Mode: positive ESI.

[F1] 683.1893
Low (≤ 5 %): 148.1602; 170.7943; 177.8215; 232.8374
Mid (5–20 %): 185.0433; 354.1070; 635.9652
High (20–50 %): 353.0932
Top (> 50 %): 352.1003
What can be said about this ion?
Unknown. It comes off at 1.1 min.

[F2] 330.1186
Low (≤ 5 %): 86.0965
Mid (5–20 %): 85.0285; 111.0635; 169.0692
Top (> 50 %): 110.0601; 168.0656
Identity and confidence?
The ion is C14H20NO8+. Likely class: Organooxygen compounds. It comes off at 1.1 min.
Peak assignments: 85.0285 C4H5O2+; 110.0601 C6H8NO+; 168.0656 C8H10NO3+ loss of C6H10O5

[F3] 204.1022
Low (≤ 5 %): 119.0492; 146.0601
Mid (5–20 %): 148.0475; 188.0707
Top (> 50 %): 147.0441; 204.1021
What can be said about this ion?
The ion is C12H14NO2+. It comes off at 1.2 min.
Peak assignments: 146.0601 C9H8NO+ loss of C3H6O; 147.0441 C9H7O2+ loss of C3H7N; 188.0707 C11H10NO2+ loss of CH4; 204.1021 C12H14NO2+ precursor

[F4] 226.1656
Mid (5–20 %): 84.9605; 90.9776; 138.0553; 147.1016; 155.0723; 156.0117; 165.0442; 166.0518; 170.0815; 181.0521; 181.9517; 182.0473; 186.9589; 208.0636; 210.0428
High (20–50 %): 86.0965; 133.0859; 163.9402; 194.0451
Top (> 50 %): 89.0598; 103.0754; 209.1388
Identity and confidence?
The ion is C9H24NO5+. It comes off at 1.3 min.
Peak assignments: 89.0598 C4H9O2+ loss of C5H15NO3; 103.0754 C5H11O2+ loss of C4H13NO3; 133.0859 C6H13O3+ loss of C3H11NO2; 147.1016 C7H15O3+ loss of C2H9NO2; 209.1388 C9H21O5+ loss of NH3

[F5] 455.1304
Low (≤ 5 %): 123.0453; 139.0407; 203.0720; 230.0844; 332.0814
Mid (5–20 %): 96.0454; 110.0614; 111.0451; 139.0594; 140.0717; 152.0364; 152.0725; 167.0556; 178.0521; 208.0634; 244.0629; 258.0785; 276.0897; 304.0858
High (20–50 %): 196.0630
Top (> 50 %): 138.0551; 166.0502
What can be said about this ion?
Unassigned. It comes off at 1.4 min.

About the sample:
Sample origin: Zea mays with Bacillus subtilis
Acquired on: Q-Exactive
Preparation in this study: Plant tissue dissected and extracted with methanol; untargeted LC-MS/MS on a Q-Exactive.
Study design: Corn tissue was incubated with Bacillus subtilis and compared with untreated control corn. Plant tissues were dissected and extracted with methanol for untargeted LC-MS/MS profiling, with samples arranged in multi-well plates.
Sample metadata: extract: methanol; treatment: Bacillus subtilis inoculation; material: corn plant tissue
Title: Corn-Bacillus Interaction V
MassIVE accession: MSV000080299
